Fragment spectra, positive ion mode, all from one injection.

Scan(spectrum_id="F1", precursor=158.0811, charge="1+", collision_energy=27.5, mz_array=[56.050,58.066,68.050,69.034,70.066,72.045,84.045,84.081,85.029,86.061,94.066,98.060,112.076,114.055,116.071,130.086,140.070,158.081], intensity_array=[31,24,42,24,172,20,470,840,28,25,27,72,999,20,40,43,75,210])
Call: Composition C7H12NO3+; not identified further. Estimated probability 1.00.
Peaks: 68.050 C4H6N+ loss of C3H6O3 | 70.066 C4H8N+ loss of C3H4O3 | 84.045 C4H6NO+ loss of C3H6O2 | 84.081 C5H10N+ loss of C2H2O3 | 98.060 C5H8NO+ loss of C2H4O2 | 112.076 C6H10NO+ loss of CH2O2 | 116.071 C5H10NO2+ loss of C2H2O | 130.086 C6H12NO2+ loss of CO | 140.070 C7H10NO2+ loss of H2O | 158.081 precursor

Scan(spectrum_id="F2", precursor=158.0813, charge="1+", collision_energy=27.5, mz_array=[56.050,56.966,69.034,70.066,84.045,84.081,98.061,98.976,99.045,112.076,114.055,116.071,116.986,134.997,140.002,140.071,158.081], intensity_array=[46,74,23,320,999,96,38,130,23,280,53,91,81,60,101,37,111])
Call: Ion C7H12NO3+, likely [M+H]+ of C7H11NO3; structure open. Estimated probability 0.75.
Peaks: 56.050 C3H6N+ loss of C4H6O3 | 70.066 C4H8N+ loss of C3H4O3 | 84.045 C4H6NO+ loss of C3H6O2 | 84.081 C5H10N+ loss of C2H2O3 | 112.076 C6H10NO+ loss of CH2O2 | 114.055 C5H8NO2+ loss of C2H4O | 116.071 C5H10NO2+ loss of C2H2O | 158.081 precursor

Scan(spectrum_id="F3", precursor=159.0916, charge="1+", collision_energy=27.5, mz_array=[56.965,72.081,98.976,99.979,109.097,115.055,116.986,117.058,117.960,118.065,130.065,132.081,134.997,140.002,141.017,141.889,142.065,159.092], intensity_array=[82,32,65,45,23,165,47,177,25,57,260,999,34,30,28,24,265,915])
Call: Ion C10H11N2+, likely [M+H]+ of C10H10N2; structure open. Estimated probability 0.79.
Peaks: 115.055 C9H7+ loss of CH4N2 | 117.058 C8H7N+• | 118.065 C8H8N+ loss of C2H3N | 130.065 C9H8N+ loss of CH3N | 132.081 C9H10N+ loss of HCN | 142.065 C10H8N+ loss of NH3 | 159.092 precursor
Chance of each structure for C10H10N2 [M+H]+: 1,2,3,4-tetrahydropyrrolo[2,3-b]indole, c1ccc2c3c([nH]c2c1)NCC3 (15%) | other (85%)

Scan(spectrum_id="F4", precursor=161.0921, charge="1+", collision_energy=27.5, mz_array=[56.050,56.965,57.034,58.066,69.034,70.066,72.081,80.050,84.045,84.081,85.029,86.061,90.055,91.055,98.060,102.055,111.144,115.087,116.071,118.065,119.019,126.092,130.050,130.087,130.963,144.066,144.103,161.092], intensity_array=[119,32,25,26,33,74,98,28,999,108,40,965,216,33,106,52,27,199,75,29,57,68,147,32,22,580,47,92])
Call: Ion C6H13N2O3+, likely [M+H]+ of C6H12N2O3; structure open. Estimated probability 0.92.
Peaks: 56.050 C3H6N+ loss of C3H7NO3 | 70.066 C4H8N+ loss of C2H5NO3 | 72.081 C4H10N+ loss of C2H3NO3 | 84.045 C4H6NO+ loss of C2H7NO2 | 84.081 C5H10N+ loss of CH3NO3 | 85.029 C4H5O2+ loss of C2H8N2O | 86.061 C4H8NO+ loss of C2H5NO2 | 90.055 C3H8NO2+ loss of C3H5NO | 98.060 C5H8NO+ loss of CH5NO2 | 102.055 C4H8NO2+ loss of C2H5NO | 115.087 C5H11N2O+ loss of CH2O2 | 116.071 C5H10NO2+ loss of CH3NO | 130.050 C5H8NO3+ loss of CH5N | 144.066 C6H10NO3+ loss of NH3 | 161.092 precursor
Chance of each structure for C6H12N2O3 [M+H]+: 2-[(4-amino-4-oxobutyl)amino]acetic acid, NC(=O)CCCNCC(=O)O (12%) | other (88%)

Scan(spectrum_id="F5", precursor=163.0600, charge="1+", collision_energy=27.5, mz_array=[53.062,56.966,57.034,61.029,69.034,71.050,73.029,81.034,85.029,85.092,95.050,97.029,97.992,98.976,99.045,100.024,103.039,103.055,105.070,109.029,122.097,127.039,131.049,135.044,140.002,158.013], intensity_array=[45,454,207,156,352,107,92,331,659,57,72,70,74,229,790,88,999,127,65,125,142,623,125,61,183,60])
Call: Composition C6H11O5+; not identified further. Estimated probability 1.00.
Peaks: 57.034 C3H5O+ loss of C3H6O4 | 61.029 C2H5O2+ loss of C4H6O3 | 69.034 C4H5O+ loss of C2H6O4 | 71.050 C4H7O+ loss of C2H4O4 | 73.029 C3H5O2+ loss of C3H6O3 | 81.034 C5H5O+ loss of CH6O4 | 85.029 C4H5O2+ loss of C2H6O3 | 97.029 C5H5O2+ loss of CH6O3 | 99.045 C5H7O2+ loss of CH2O2 + H2O | 103.039 C4H7O3+ loss of C2H4O2 | 109.029 C6H5O2+ loss of 3 H2O | 127.039 C6H7O3+ loss of 2 H2O

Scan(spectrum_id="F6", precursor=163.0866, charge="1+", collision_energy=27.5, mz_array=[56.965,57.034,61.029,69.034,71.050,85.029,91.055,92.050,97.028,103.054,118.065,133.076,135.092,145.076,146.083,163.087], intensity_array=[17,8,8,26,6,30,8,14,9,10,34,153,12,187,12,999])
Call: Ion C9H11N2O+, likely [M+H]+ of C9H10N2O; structure open. Estimated probability 0.96.
Peaks: 57.034 C3H5O+ loss of C6H6N2 | 69.034 C4H5O+ loss of C5H6N2 | 91.055 C7H7+ loss of C2H4N2O | 92.050 C6H6N+ loss of C3H5NO | 103.054 C8H7+ loss of CH4N2O | 118.065 C8H8N+ loss of CH3NO | 133.076 C8H9N2+ loss of CH2O | 135.092 C8H11N2+ loss of CO | 145.076 C9H9N2+ loss of H2O | 163.087 precursor

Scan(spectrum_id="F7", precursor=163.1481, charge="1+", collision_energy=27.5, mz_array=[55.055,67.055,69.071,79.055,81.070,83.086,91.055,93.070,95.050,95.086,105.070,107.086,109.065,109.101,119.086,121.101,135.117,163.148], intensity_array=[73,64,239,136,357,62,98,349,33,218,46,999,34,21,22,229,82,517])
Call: Composition C12H19+; not identified further. Estimated probability 1.00.
Peaks: 55.055 C4H7+ loss of C8H12 | 67.055 C5H7+ loss of C7H12 | 69.071 C5H9+ loss of C7H10 | 79.055 C6H7+ loss of C6H12 | 81.070 C6H9+ loss of C6H10 | 83.086 C6H11+ loss of C6H8 | 91.055 C7H7+ loss of C5H12 | 93.070 C7H9+ loss of C5H10 | 95.086 C7H11+ loss of C5H8 | 105.070 C8H9+ loss of C4H10 | 107.086 C8H11+ loss of C4H8 | 121.101 C9H13+ loss of C3H6 | 135.117 C10H15+ loss of C2H4 | 163.148 precursor

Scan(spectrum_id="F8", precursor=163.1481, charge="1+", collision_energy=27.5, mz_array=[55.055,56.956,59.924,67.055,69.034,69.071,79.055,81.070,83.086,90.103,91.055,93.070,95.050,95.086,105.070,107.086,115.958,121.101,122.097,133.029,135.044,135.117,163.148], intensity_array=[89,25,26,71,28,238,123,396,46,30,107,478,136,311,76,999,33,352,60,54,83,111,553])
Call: Composition C12H19+; not identified further. Estimated probability 1.00.
Peaks: 55.055 C4H7+ loss of C8H12 | 67.055 C5H7+ loss of C7H12 | 69.071 C5H9+ loss of C7H10 | 79.055 C6H7+ loss of C6H12 | 81.070 C6H9+ loss of C6H10 | 83.086 C6H11+ loss of C6H8 | 91.055 C7H7+ loss of C5H12 | 93.070 C7H9+ loss of C5H10 | 95.086 C7H11+ loss of C5H8 | 105.070 C8H9+ loss of C4H10 | 107.086 C8H11+ loss of C4H8 | 121.101 C9H13+ loss of C3H6 | 135.117 C10H15+ loss of C2H4 | 163.148 precursor

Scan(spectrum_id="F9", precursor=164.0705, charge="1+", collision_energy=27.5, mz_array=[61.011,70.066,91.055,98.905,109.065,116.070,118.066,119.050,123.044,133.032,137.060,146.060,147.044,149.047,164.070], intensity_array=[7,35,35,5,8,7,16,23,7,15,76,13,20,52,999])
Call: Ion C9H10NO2+, likely [M+H]+ of C9H9NO2; structure open. Estimated probability 0.83.
Peaks: 91.055 C7H7+ loss of C2H3NO2 | 109.065 C7H9O+ loss of C2HNO | 118.066 C8H8N+ loss of CH2O2 | 119.050 C8H7O+ loss of CH3NO | 123.044 C7H7O2+ loss of C2H3N | 137.060 C8H9O2+ loss of HCN | 146.060 C9H8NO+ loss of H2O | 147.044 C9H7O2+ loss of NH3 | 149.047 C8H7NO2+• | 164.070 precursor
Chance of each structure for C9H9NO2 [M+H]+: 3,4-dihydroisoquinoline-6,7-diol, Oc1cc2c(cc1O)CCN=C2 (28%) | 3,4-dihydroisoquinoline-7,8-diol, Oc1ccc2c(c1O)C=NCC2 (6%) | other (66%)

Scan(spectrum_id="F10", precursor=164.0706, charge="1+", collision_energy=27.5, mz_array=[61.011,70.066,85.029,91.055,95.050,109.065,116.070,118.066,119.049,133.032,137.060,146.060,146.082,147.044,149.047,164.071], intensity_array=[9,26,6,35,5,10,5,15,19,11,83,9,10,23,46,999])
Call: Ion C9H10NO2+, likely [M+H]+ of C9H9NO2; structure open. Estimated probability 0.82.
Peaks: 85.029 C4H5O2+ loss of C5H5N | 91.055 C7H7+ loss of C2H3NO2 | 95.050 C6H7O+ loss of C3H3NO | 109.065 C7H9O+ loss of C2HNO | 118.066 C8H8N+ loss of CH2O2 | 119.049 C8H7O+ loss of CH3NO | 137.060 C8H9O2+ loss of HCN | 146.060 C9H8NO+ loss of H2O | 147.044 C9H7O2+ loss of NH3 | 149.047 C8H7NO2+• | 164.071 precursor
Chance of each structure for C9H9NO2 [M+H]+: 3,4-dihydroisoquinoline-6,7-diol, Oc1cc2c(cc1O)CCN=C2 (28%) | 3,4-dihydroisoquinoline-7,8-diol, Oc1ccc2c(c1O)C=NCC2 (6%) | other (66%)

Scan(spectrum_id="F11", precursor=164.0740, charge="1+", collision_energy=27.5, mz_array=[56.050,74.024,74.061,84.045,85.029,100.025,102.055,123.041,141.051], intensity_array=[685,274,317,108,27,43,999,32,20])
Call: Putatively S-methylmethionine (C6H14NO2S, [M]+): C[S+](C)CCC(N)C(=O)O.
Peaks: 56.050 C3H6N+ loss of C3H8O2S | 74.024 C2H4NO2+ loss of C4H10S | 74.061 C3H8NO+ loss of C3H6OS | 84.045 C4H6NO+ loss of C2H8OS | 85.029 C4H5O2+ loss of C2H9NS | 102.055 C4H8NO2+ loss of C2H6S

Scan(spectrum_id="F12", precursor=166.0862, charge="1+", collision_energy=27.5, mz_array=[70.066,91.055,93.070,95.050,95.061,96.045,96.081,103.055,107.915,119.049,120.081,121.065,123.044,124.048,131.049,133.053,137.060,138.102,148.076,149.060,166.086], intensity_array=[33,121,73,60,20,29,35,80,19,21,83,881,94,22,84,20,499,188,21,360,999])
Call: Composition C9H12NO2+; not identified further. Estimated probability 1.00.
Peaks: 91.055 C7H7+ loss of C2H5NO2 | 93.070 C7H9+ loss of C2H3NO2 | 95.050 C6H7O+ loss of C3H5NO | 103.055 C8H7+ loss of CH5NO2 | 120.081 C8H10N+ loss of CH2O2 | 121.065 C8H9O+ loss of CH3NO | 123.044 C7H7O2+ loss of C2H5N | 131.049 C9H7O+ loss of H2O + NH3 | 137.060 C8H9O2+ loss of CH3N | 149.060 C9H9O2+ loss of NH3 | 166.086 precursor

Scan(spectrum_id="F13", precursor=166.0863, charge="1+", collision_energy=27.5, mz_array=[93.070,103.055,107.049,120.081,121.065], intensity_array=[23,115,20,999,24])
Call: Putatively Phenylalanine (C9H11NO2, [M+H]+): NC(Cc1ccccc1)C(=O)O.
Peaks: 93.070 C7H9+ loss of C2H3NO2 | 103.055 C8H7+ loss of CH5NO2 | 107.049 C7H7O+ loss of C2H5NO | 120.081 C8H10N+ loss of CH2O2

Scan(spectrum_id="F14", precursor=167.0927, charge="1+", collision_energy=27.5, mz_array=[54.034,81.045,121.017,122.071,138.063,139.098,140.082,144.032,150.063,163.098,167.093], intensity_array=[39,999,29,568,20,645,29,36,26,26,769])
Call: Composition C7H11N4O+; not identified further. Estimated probability 1.00.
Peaks: 81.045 C4H5N2+ loss of C3H6N2O | 122.071 C6H8N3+ loss of CH3NO | 139.098 C6H11N4+ loss of CO | 167.093 precursor

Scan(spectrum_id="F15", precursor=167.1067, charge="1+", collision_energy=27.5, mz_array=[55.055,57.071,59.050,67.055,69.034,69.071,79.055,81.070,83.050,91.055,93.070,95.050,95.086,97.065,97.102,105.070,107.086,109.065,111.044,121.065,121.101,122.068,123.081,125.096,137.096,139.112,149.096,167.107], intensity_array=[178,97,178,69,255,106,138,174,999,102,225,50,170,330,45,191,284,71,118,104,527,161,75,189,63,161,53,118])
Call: Ion C10H15O2+, likely [M+H]+ of C10H14O2; structure open. Estimated probability 0.93.
Peaks: 55.055 C4H7+ loss of C6H8O2 | 57.071 C4H9+ loss of C6H6O2 | 59.050 C3H7O+ loss of C7H8O | 67.055 C5H7+ loss of C5H8O2 | 69.034 C4H5O+ loss of C6H10O | 69.071 C5H9+ loss of C5H6O2 | 79.055 C6H7+ loss of C4H8O2 | 81.070 C6H9+ loss of C4H6O2 | 83.050 C5H7O+ loss of C5H8O | 91.055 C7H7+ loss of C3H8O2 | 93.070 C7H9+ loss of C3H6O2 | 95.050 C6H7O+ loss of C4H8O | 95.086 C7H11+ loss of C3H4O2 | 97.065 C6H9O+ loss of C4H6O | 97.102 C7H13+ loss of C3H2O2 | 105.070 C8H9+ loss of C2H6O2 | 107.086 C8H11+ loss of C2H4O2 | 109.065 C7H9O+ loss of C3H6O | 111.044 C6H7O2+ loss of C4H8 | 121.065 C8H9O+ loss of C2H6O | 121.101 C9H13+ loss of CH2O2 | 123.081 C8H11O+ loss of C2H4O | 125.096 C8H13O+ loss of C2H2O | 137.096 C9H13O+ loss of CH2O | 139.112 C9H15O+ loss of CO | 149.096 C10H13O+ loss of H2O | 167.107 precursor
Chance of each structure for C10H14O2 [M+H]+: 2,6,6-trimethyl-4-oxocyclohex-2-ene-1-carbaldehyde, CC1=CC(=O)CC(C)(C)C1C=O (33%) | 3,7-dimethyl-5-oxoocta-2,6-dienal, CC(C)=CC(=O)CC(C)=CC=O (12%) | 2,4,4-trimethyl-6-oxocyclohexene-1-carbaldehyde, CC1=C(C=O)C(=O)CC(C)(C)C1 (8%) | other (47%)

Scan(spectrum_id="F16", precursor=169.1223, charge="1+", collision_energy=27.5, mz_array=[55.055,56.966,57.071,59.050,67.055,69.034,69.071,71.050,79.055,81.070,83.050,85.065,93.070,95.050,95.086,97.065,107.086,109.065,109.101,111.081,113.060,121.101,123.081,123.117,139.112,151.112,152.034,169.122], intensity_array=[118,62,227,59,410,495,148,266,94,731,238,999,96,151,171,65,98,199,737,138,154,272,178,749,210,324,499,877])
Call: Composition C10H17O2+; not identified further. Estimated probability 1.00.
Peaks: 55.055 C4H7+ loss of C6H10O2 | 57.071 C4H9+ loss of C6H8O2 | 59.050 C3H7O+ loss of C7H10O | 67.055 C5H7+ loss of C5H10O2 | 69.034 C4H5O+ loss of C6H12O | 69.071 C5H9+ loss of C5H8O2 | 71.050 C4H7O+ loss of C6H10O | 79.055 C6H7+ loss of C4H10O2 | 81.070 C6H9+ loss of C4H8O2 | 83.050 C5H7O+ loss of C5H10O | 85.065 C5H9O+ loss of C5H8O | 93.070 C7H9+ loss of C3H8O2 | 95.050 C6H7O+ loss of C4H10O | 95.086 C7H11+ loss of C3H6O2 | 97.065 C6H9O+ loss of C4H8O | 107.086 C8H11+ loss of C2H6O2 | 109.065 C7H9O+ loss of C3H8O | 109.101 C8H13+ loss of C2H4O2 | 111.081 C7H11O+ loss of C3H6O | 113.060 C6H9O2+ loss of C4H8 | 121.101 C9H13+ loss of CH4O2 | 123.081 C8H11O+ loss of C2H6O | 123.117 C9H15+ loss of CH2O2 | 139.112 C9H15O+ loss of CH2O | 151.112 C10H15O+ loss of H2O | 169.122 precursor

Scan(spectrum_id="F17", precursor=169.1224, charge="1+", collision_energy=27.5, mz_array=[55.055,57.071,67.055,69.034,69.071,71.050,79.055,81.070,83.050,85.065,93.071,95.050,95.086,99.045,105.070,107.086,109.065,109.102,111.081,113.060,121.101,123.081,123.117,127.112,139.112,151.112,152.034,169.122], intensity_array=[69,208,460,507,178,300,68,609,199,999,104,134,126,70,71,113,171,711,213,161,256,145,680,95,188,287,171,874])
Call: Composition C10H17O2+; not identified further. Estimated probability 1.00.
Peaks: 55.055 C4H7+ loss of C6H10O2 | 57.071 C4H9+ loss of C6H8O2 | 67.055 C5H7+ loss of C5H10O2 | 69.034 C4H5O+ loss of C6H12O | 69.071 C5H9+ loss of C5H8O2 | 71.050 C4H7O+ loss of C6H10O | 79.055 C6H7+ loss of C4H10O2 | 81.070 C6H9+ loss of C4H8O2 | 83.050 C5H7O+ loss of C5H10O | 85.065 C5H9O+ loss of C5H8O | 93.071 C7H9+ loss of C3H8O2 | 95.050 C6H7O+ loss of C4H10O | 95.086 C7H11+ loss of C3H6O2 | 99.045 C5H7O2+ loss of C5H10 | 105.070 C8H9+ loss of C2H8O2 | 107.086 C8H11+ loss of C2H6O2 | 109.065 C7H9O+ loss of C3H8O | 109.102 C8H13+ loss of C2H4O2 | 111.081 C7H11O+ loss of C3H6O | 113.060 C6H9O2+ loss of C4H8 | 121.101 C9H13+ loss of CH4O2 | 123.081 C8H11O+ loss of C2H6O | 123.117 C9H15+ loss of CH2O2 | 127.112 C8H15O+ loss of C2H2O | 139.112 C9H15O+ loss of CH2O | 151.112 C10H15O+ loss of H2O | 169.122 precursor

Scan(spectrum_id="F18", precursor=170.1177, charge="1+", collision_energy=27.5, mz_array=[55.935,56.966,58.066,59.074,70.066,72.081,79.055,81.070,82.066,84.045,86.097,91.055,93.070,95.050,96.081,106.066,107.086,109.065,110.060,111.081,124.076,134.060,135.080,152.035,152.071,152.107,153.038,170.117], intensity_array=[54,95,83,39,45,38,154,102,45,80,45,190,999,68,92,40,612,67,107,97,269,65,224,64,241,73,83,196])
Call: Composition C9H16NO2+; not identified further. Estimated probability 0.99.
Peaks: 79.055 C6H7+ loss of C3H9NO2 | 81.070 C6H9+ loss of C3H7NO2 | 91.055 C7H7+ loss of C2H9NO2 | 93.070 C7H9+ loss of C2H7NO2 | 95.050 C6H7O+ loss of C3H9NO | 107.086 C8H11+ loss of CH5NO2 | 109.065 C7H9O+ loss of C2H7NO | 111.081 C7H11O+ loss of C2H5NO | 135.080 C9H11O+ loss of H2O + NH3 | 152.107 C9H14NO+ loss of H2O | 170.117 precursor

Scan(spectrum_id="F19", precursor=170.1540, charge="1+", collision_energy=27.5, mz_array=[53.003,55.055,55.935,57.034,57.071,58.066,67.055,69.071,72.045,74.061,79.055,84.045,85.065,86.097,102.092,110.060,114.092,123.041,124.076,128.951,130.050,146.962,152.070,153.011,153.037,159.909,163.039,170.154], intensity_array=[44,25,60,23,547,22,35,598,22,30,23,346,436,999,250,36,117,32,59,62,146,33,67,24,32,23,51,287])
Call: Composition C10H20NO+; not identified further. Estimated probability 1.00.
Peaks: 53.003 C3HO+ loss of C7H19N | 57.071 C4H9+ loss of C6H11NO | 69.071 C5H9+ loss of C5H11NO | 84.045 C4H6NO+ loss of C6H14 | 85.065 C5H9O+ loss of C5H11N | 86.097 C5H12N+ loss of C5H8O | 102.092 C5H12NO+ loss of C5H8 | 114.092 C6H12NO+ loss of C4H8 | 170.154 precursor
Chance of each structure for C10H21NO2 [M+H-H2O]+: N-(4-hydroxypentyl)pentanamide, CCCCC(=O)NCCCC(C)O (17%) | N-(3-hydroxypentyl)pentanamide, CCCCC(=O)NCCC(O)CC (4%) | other (79%)

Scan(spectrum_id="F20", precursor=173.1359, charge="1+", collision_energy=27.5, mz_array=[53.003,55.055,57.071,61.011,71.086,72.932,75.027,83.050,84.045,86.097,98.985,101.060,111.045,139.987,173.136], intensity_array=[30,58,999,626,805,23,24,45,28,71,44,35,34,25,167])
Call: Ion C10H21S+, likely [M+H]+ of C10H20S; structure open. Estimated probability 0.92.
Peaks: 55.055 C4H7+ loss of C6H14S | 57.071 C4H9+ loss of C6H12S | 61.011 C2H5S+ loss of C8H16 | 71.086 C5H11+ loss of C5H10S | 173.136 precursor
Chance of each structure: 1-methylsulfanylnon-1-ene, CCCCCCCC=CSC as [M+H]+ (16%) | 2-(Octylthio)ethanol, CCCCCCCCSCCO as [M+H-H2O]+ (6%) | 1-sulfanyldecan-2-ol, CCCCCCCCC(O)CS as [M+H-H2O]+ (3%) | other (75%)

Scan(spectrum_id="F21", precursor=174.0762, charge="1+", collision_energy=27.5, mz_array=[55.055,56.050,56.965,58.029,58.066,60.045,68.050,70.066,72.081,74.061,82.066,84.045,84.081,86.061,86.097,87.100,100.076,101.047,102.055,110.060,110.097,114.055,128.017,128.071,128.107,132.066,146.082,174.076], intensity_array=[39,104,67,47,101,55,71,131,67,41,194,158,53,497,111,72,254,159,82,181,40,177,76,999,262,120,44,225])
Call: Ion C7H12NO4+, likely [M+H]+ of C7H11NO4; structure open. Estimated probability 0.84.
Peaks: 56.050 C3H6N+ loss of C4H6O4 | 58.029 C2H4NO+ loss of C5H8O3 | 58.066 C3H8N+ loss of C4H4O4 | 60.045 C2H6NO+ loss of C5H6O3 | 68.050 C4H6N+ loss of C3H6O4 | 70.066 C4H8N+ loss of C3H4O4 | 72.081 C4H10N+ loss of C3H2O4 | 74.061 C3H8NO+ loss of C4H4O3 | 82.066 C5H8N+ loss of C2H4O4 | 84.045 C4H6NO+ loss of C3H6O3 | 84.081 C5H10N+ loss of C2H2O4 | 86.061 C4H8NO+ loss of C3H4O3 | 86.097 C5H12N+ loss of C2O4 | 100.076 C5H10NO+ loss of C2H2O3 | 102.055 C4H8NO2+ loss of C3H4O2 | 110.060 C6H8NO+ loss of CH2O2 + H2O | 114.055 C5H8NO2+ loss of C2H4O2 | 128.071 C6H10NO2+ loss of CH2O2 | 132.066 C5H10NO3+ loss of C2H2O | 146.082 C6H12NO3+ loss of CO | 174.076 precursor
Chance of each structure for C7H11NO4 [M+H]+: 2-(2-oxobutanoylamino)propanoic acid, CCC(=O)C(=O)NC(C)C(=O)O (6%) | CC(=O)C(=O)NCCCC(=O)O (in silico) (5%) | other (89%)

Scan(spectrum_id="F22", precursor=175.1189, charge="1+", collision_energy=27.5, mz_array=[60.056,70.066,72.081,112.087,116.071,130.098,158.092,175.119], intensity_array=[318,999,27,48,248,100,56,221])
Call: Neutral formula C6H14N4O2 ([M+H]+); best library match Arginine, SMILES N=C(N)NCCCC(N)C(=O)O.
Peaks: 70.066 C4H8N+ loss of C2H7N3O2 | 72.081 C4H10N+ loss of C2H5N3O2 | 112.087 C5H10N3+ loss of CH5NO2 | 116.071 C5H10NO2+ loss of CH5N3 | 130.098 C5H12N3O+ loss of CH3NO | 158.092 C6H12N3O2+ loss of NH3 | 175.119 precursor

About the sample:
Study organism: Marchantia polymorpha
Acquired on: Q Exactive
Title: Reference metabolome of Marchantia polymorpha, several tissues, redundant spectra removed
